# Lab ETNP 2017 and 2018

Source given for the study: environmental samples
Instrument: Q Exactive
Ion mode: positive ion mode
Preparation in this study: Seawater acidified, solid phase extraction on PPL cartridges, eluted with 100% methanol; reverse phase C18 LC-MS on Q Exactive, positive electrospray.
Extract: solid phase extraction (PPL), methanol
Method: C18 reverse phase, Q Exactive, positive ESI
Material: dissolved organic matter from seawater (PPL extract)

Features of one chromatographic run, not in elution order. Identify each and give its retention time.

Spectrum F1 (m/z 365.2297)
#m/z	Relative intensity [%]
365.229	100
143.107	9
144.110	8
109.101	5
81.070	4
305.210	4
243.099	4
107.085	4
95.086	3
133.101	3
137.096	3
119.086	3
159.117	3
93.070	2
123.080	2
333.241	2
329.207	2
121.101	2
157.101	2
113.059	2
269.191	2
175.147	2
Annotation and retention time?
Ion formula C19H34NaO5+; adduct and structure open. This ion alone may not settle the call. (p = 0.90). Retention time: 10.51 min.
Peak assignments: 81.070 C6H9+; 93.070 C7H9+; 95.086 C7H11+; 107.085 C8H11+; 109.101 C8H13+; 113.059 C6H9O2+; 119.086 C9H11+; 121.101 C9H13+; 123.080 C8H11O+; 133.101 C10H13+; 137.096 C9H13O+; 143.107 C8H15O2+; 157.101 C12H13+; 159.117 C12H15+; 175.147 C13H19+; 269.191 C19H25O+ (loss of H9NaO4); 305.210 C19H29O3+ (loss of H5NaO2); 365.229 precursor

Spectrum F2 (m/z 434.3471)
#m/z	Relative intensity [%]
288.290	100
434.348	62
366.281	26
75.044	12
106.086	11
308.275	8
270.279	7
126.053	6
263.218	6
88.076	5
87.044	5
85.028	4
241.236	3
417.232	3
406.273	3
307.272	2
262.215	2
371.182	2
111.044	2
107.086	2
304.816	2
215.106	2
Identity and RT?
Ion formula C23H48NO6+; adduct and structure open. (p = 0.96). Retention time: 8.55 min.
Peak assignments: 75.044 C3H7O2+; 85.028 C4H5O2+; 87.044 C4H7O2+; 88.076 C4H10NO+; 106.086 C4H12NO2+; 270.279 C17H36NO+; 288.290 C17H38NO2+; 434.348 precursor

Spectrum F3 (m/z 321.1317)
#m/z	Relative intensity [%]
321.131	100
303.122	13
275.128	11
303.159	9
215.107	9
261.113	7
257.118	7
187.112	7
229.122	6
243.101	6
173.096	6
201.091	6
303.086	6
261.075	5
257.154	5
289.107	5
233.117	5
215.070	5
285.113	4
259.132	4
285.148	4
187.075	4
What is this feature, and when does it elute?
Ion formula C17H21O6+; adduct and structure open. (p = 1.00). Retention time: 5.57 min.
Peak assignments: 173.096 C12H13O+; 187.075 C12H11O2+; 187.112 C13H15O+; 201.091 C13H13O2+; 215.070 C13H11O3+; 215.107 C14H15O2+; 229.122 C15H17O2+ (loss of C2H4O4); 233.117 C14H17O3+ (loss of C3H4O3); 243.101 C15H15O3+ (loss of C2H6O3); 257.118 C16H17O3+ (loss of CH2O2 + H2O); 259.132 C16H19O3+ (loss of CH2O3); 261.075 C14H13O5+ (loss of C3H8O); 261.113 C15H17O4+ (loss of C2H4O2); 275.128 C16H19O4+ (loss of CH2O2); 285.113 C17H17O4+ (loss of 2 H2O); 289.107 C16H17O5+ (loss of CH4O); 303.122 C17H19O5+ (loss of H2O); 321.131 precursor

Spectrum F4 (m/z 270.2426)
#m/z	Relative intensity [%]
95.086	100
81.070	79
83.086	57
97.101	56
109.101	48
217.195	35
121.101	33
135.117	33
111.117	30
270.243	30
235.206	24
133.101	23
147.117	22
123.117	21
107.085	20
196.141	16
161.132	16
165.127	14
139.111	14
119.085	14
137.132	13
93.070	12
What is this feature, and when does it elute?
Ion formula C16H32NO2+; adduct and structure open. (p = 0.99). Retention time: 10.49 min.
Peak assignments: 81.070 C6H9+; 83.086 C6H11+; 93.070 C7H9+; 95.086 C7H11+; 97.101 C7H13+; 107.085 C8H11+; 109.101 C8H13+; 111.117 C8H15+; 119.085 C9H11+; 121.101 C9H13+; 123.117 C9H15+; 133.101 C10H13+; 135.117 C10H15+; 137.132 C10H17+; 139.111 C9H15O+; 147.117 C11H15+; 217.195 C16H25+ (loss of 2 H2O + NH3); 235.206 C16H27O+ (loss of H2O + NH3); 270.243 precursor

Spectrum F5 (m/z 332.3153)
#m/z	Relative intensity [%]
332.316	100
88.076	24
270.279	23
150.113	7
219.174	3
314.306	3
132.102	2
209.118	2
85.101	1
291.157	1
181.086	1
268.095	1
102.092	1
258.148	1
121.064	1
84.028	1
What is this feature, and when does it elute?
Ion C19H42NO3+, likely [M+H]+ of C19H41NO3; structure open. (p = 0.84). Retention time: 9.20 min.
Candidates, with the chance of each: CCCCCCCCCCCCCN(CCO)CCOCCO as [M+H]+ (in silico): 19%; tris(2-hydroxyethyl)-tridecylazanium, CCCCCCCCCCCCC[N+](CCO)(CCO)CCO as [M]+: 8%; none of these: 73%
Peak assignments: 85.101 C6H13+; 88.076 C4H10NO+; 132.102 C6H14NO2+; 150.113 C6H16NO3+; 270.279 C17H36NO+ (loss of C2H6O2); 314.306 C19H40NO2+ (loss of H2O); 332.316 precursor

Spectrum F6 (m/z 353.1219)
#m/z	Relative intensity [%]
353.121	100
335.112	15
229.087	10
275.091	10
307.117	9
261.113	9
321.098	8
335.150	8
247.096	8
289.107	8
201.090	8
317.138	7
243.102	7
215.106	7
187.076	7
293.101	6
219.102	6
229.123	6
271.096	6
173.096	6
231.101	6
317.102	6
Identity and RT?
Ion formula C17H21O8+; adduct and structure open. (p = 0.99). Retention time: 4.46 min.
Peak assignments: 173.096 C12H13O+; 187.076 C12H11O2+; 215.106 C14H15O2+; 219.102 C13H15O3+; 229.087 C14H13O3+; 229.123 C15H17O2+; 231.101 C14H15O3+; 243.102 C15H15O3+; 247.096 C14H15O4+; 261.113 C15H17O4+ (loss of C2H4O4); 271.096 C16H15O4+ (loss of CH6O4); 275.091 C15H15O5+ (loss of C2H6O3); 289.107 C16H17O5+ (loss of CH2O2 + H2O); 293.101 C15H17O6+ (loss of C2H4O2); 307.117 C16H19O6+ (loss of CH2O2); 317.102 C17H17O6+ (loss of 2 H2O); 321.098 C16H17O7+ (loss of CH4O); 335.112 C17H19O7+ (loss of H2O); 353.121 precursor

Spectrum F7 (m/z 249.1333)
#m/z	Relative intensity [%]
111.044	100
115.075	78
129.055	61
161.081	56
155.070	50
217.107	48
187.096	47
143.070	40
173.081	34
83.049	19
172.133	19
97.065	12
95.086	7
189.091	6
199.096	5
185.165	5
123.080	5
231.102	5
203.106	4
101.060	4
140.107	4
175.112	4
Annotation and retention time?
Ion C11H21O6+, likely [M+H]+ of C11H20O6; structure open. (p = 0.98). Retention time: 4.83 min.
Candidates for C11H20O6 [M+H]+, with the chance of each: 6-O-[2-(2-hydroxyethoxy)ethyl] 1-O-methyl hexanedioate, COC(=O)CCCCC(=O)OCCOCCO (in silico): 13%; O=C(O)CCCCCC(=O)OCCOCCO (in silico): 4%; none of these: 83%
Peak assignments: 83.049 C5H7O+; 95.086 C7H11+; 97.065 C6H9O+; 101.060 C5H9O2+; 111.044 C6H7O2+; 115.075 C6H11O2+; 123.080 C8H11O+; 129.055 C6H9O3+; 143.070 C7H11O3+; 155.070 C8H11O3+ (loss of C3H10O3); 161.081 C7H13O4+ (loss of C4H8O2); 173.081 C8H13O4+ (loss of C3H8O2); 187.096 C9H15O4+ (loss of C2H6O2); 199.096 C10H15O4+ (loss of CH6O2); 217.107 C10H17O5+ (loss of CH4O)

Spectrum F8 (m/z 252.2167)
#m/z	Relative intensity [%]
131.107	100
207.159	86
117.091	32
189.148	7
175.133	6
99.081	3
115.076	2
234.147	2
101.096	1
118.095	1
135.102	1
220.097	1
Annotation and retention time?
Ion C12H30NO4+, likely [M+NH4]+ of C12H26O4; structure open. Class: Organooxygen compounds. (p = 0.92). Retention time: 4.53 min.
Peak assignments: 117.091 C6H13O2+; 131.107 C7H15O2+; 175.133 C9H19O3+ (loss of C3H11NO); 189.148 C10H21O3+ (loss of C2H9NO); 207.159 C10H23O4+ (loss of C2H7N)

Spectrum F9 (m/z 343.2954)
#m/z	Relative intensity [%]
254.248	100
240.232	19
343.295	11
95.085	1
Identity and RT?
Ion formula C19H39N2O3+; adduct and structure open. (p = 1.00). Retention time: 9.05 min.
Peak assignments: 240.232 C15H30NO+; 254.248 C16H32NO+ (loss of C3H7NO2); 343.295 precursor

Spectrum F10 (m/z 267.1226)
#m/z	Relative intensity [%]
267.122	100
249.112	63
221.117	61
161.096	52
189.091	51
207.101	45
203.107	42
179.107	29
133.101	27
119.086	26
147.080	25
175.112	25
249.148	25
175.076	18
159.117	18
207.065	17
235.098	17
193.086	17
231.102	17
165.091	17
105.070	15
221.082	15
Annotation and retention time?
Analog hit: artemisinin | CC1CCC2C(C)C(=O)OC3OC4(C)CCC1C32OO4 | [M+H-H2O]+ | delta +1.9793 | +O -CH2. (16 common, 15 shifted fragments) Ion formula C14H19O5+. The link is tentative. Retention time: 4.98 min.
Peak assignments: 105.070 C8H9+; 119.086 C9H11+; 133.101 C10H13+; 147.080 C10H11O+; 159.117 C12H15+; 161.096 C11H13O+; 165.091 C10H13O2+; 175.076 C11H11O2+ (loss of C3H8O3); 175.112 C12H15O+ (loss of C2H4O4); 179.107 C11H15O2+ (loss of C3H4O3); 189.091 C12H13O2+ (loss of C2H6O3); 193.086 C11H13O3+ (loss of C3H6O2); 203.107 C13H15O2+ (loss of CH2O2 + H2O); 207.101 C12H15O3+ (loss of C2H4O2); 221.117 C13H17O3+ (loss of CH2O2); 231.102 C14H15O3+ (loss of 2 H2O); 249.112 C14H17O4+ (loss of H2O); 267.122 precursor

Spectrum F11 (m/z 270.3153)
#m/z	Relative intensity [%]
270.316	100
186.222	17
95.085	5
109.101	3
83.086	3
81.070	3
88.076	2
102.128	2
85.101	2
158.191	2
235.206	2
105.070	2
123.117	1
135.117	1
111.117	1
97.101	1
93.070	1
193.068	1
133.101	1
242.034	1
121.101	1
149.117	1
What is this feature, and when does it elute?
Ion formula C18H40N+; adduct and structure open. (p = 1.00). Retention time: 9.75 min.
Peak assignments: 83.086 C6H11+; 85.101 C6H13+; 97.101 C7H13+; 102.128 C6H16N+; 111.117 C8H15+; 158.191 C10H24N+; 186.222 C12H28N+ (loss of C6H12); 270.316 precursor

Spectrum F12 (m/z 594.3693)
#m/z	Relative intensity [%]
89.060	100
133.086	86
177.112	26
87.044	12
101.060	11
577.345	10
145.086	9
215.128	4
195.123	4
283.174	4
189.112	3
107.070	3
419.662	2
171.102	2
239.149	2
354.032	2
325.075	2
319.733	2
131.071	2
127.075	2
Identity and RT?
Ion C25H56NO14+, likely [M+NH4]+ of C25H52O14; structure open. (p = 0.97). Retention time: 4.24 min.
Candidates for C25H52O14 [M+NH4]+, with the chance of each: OCCOCCOCCOCCOCCOCCOCC(O)COCCOCCOCCOCCOCCO (in silico): 7%; OCCOCCOCCOCCOCCOCCOCCOCCOCCOCCOCCOCC(O)CO (in silico): 5%; COC(O)COCCOCCOCCOCCOCCOCCOCCOCCOCCOCCOCCO: 4%; OCCOCCOCCOCCOCCOCCOCCOCC(O)COCCOCCOCCOCCO (in silico): 3%; none of these: 81%
Peak assignments: 87.044 C4H7O2+; 89.060 C4H9O2+; 101.060 C5H9O2+; 133.086 C6H13O3+; 145.086 C7H13O3+; 177.112 C8H17O4+; 195.123 C8H19O5+; 215.128 C11H19O4+; 577.345 C25H53O14+ (loss of NH3)

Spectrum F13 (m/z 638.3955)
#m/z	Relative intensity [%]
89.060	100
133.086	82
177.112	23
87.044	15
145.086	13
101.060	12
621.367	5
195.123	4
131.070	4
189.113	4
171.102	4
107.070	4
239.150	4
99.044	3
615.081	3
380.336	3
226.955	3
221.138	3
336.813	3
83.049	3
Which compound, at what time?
Ion C27H60NO15+, likely [M+NH4]+ of C27H56O15; structure open. (p = 0.96). Retention time: 4.39 min.
Candidates for C27H56O15 [M+NH4]+, with the chance of each: OCCOCCOCCOCCOCCOCCOCCOCCOCCOCCOCCOCOCCOCCO: 11%; OCCOCCOCCOCCOCCOCCOCC(O)COCCOCCOCCOCCOCCOCCO (in silico): 10%; none of these: 79%
Peak assignments: 87.044 C4H7O2+; 89.060 C4H9O2+; 101.060 C5H9O2+; 131.070 C6H11O3+; 133.086 C6H13O3+; 145.086 C7H13O3+; 177.112 C8H17O4+; 195.123 C8H19O5+

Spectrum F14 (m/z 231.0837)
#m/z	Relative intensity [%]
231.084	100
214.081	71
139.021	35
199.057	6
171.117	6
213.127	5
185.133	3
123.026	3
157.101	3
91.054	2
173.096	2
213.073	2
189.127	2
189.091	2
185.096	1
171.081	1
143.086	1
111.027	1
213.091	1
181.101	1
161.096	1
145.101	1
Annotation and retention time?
Ion formula C14H15OS+; adduct and structure open. (p = 0.99). Retention time: 9.03 min.
Peak assignments: 123.026 C7H7S+; 139.021 C7H7OS+ (loss of C7H8); 171.117 C13H15+ (loss of COS); 199.057 C13H11S+ (loss of CH4O); 214.081 C14H14S+•; 231.084 precursor

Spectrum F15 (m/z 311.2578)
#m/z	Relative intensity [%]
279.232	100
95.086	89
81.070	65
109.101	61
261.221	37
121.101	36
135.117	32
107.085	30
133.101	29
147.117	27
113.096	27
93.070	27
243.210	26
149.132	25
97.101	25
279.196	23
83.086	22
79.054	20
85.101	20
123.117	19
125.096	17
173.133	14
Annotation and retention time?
Level 3: related to FA 18:2;O, with +CH2 (+14.0157 Da). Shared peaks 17, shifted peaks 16. So [M+H]+ of C19H34O3. Treat the relationship as a lead only. Retention time: 10.49 min.
Peak assignments: 79.054 C6H7+; 81.070 C6H9+; 83.086 C6H11+; 85.101 C6H13+; 93.070 C7H9+; 95.086 C7H11+; 97.101 C7H13+; 107.085 C8H11+; 109.101 C8H13+; 113.096 C7H13O+; 121.101 C9H13+; 123.117 C9H15+; 125.096 C8H13O+; 133.101 C10H13+; 135.117 C10H15+; 147.117 C11H15+; 149.132 C11H17+; 243.210 C18H27+ (loss of CH8O3); 261.221 C18H29O+ (loss of CH6O2); 279.232 C18H31O2+ (loss of CH4O)

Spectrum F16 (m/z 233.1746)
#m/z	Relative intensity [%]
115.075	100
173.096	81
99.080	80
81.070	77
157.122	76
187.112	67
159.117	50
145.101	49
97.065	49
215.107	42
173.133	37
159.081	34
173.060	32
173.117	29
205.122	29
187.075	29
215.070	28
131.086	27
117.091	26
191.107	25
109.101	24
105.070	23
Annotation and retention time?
Ion formula C12H25O4+; adduct and structure open. (p = 0.99). Retention time: 6.31 min.
Peak assignments: 81.070 C6H9+; 97.065 C6H9O+; 99.080 C6H11O+; 105.070 C8H9+; 109.101 C8H13+; 115.075 C6H11O2+; 117.091 C6H13O2+; 131.086 C10H11+; 145.101 C11H13+ (loss of CH12O4); 157.122 C9H17O2+ (loss of C3H8O2); 173.117 C9H17O3+ (loss of C3H8O)

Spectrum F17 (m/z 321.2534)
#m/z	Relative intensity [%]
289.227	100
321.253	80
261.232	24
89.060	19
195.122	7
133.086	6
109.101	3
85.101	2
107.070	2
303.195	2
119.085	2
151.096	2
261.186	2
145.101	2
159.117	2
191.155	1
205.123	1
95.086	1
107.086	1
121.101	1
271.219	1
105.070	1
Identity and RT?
Ion C19H33N2O2+, likely [M+H]+ of C19H32N2O2; structure open. (p = 0.94). Retention time: 9.99 min.
Peak assignments: 261.232 C17H29N2+ (loss of C2H4O2); 289.227 C18H29N2O+ (loss of CH4O); 321.253 precursor

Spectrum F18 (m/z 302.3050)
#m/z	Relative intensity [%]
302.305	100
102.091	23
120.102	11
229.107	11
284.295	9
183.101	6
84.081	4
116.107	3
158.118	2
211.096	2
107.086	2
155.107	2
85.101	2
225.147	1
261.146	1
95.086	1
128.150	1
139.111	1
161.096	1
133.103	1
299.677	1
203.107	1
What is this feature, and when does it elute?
Ion formula C18H40NO2+; adduct and structure open. (p = 1.00). Retention time: 9.43 min.
Peak assignments: 85.101 C6H13+; 95.086 C7H11+; 107.086 C8H11+; 139.111 C9H15O+; 284.295 C18H38NO+ (loss of H2O); 302.305 precursor

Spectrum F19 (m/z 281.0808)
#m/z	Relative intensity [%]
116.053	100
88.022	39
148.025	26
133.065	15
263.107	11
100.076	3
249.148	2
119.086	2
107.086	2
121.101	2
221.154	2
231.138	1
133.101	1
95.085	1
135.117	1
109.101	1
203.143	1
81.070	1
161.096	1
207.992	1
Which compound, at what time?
Ion C10H21N2OS3+, likely [M+H]+ of C10H20N2OS3; structure open. (p = 0.95). Retention time: 9.88 min.
Candidates for C10H20N2OS3 [M+H]+, with the chance of each: S-(diethylcarbamothioylsulfanyl) N,N-diethylcarbamothioate, CCN(CC)C(=O)SSC(=S)N(CC)CC: 27%; none of these: 73%
Peak assignments: 88.022 C3H6NS+; 116.053 C5H10NS+; 133.065 C9H9O+; 148.025 C5H10NS2+

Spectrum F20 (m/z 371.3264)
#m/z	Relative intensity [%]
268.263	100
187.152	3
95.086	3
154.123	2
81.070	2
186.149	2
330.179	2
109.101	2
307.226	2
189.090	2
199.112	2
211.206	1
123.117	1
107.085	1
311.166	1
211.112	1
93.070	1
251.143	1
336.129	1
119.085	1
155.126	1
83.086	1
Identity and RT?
Ion formula C21H43N2O3+; adduct and structure open. (p = 1.00). Retention time: 9.81 min.
Peak assignments: 268.263 C17H34NO+

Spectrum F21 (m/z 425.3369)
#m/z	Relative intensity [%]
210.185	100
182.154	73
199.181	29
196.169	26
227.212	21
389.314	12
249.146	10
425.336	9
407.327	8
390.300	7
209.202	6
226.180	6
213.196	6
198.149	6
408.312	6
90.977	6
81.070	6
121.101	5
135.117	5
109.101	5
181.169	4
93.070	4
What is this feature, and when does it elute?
Ion C24H45N2O4+, likely [M+H]+ of C24H44N2O4; structure open. (p = 0.71). Retention time: 9.46 min.
Peak assignments: 81.070 C6H9+; 93.070 C7H9+; 109.101 C8H13+; 121.101 C9H13+; 135.117 C10H15+; 181.169 C11H21N2+; 182.154 C11H20NO+; 196.169 C12H22NO+; 198.149 C11H20NO2+; 199.181 C11H23N2O+; 209.202 C13H25N2+; 210.185 C13H24NO+; 213.196 C12H25N2O+; 226.180 C13H24NO2+; 227.212 C13H27N2O+; 390.300 C24H40NO3+ (loss of H2O + NH3); 407.327 C24H43N2O3+ (loss of H2O); 425.336 precursor
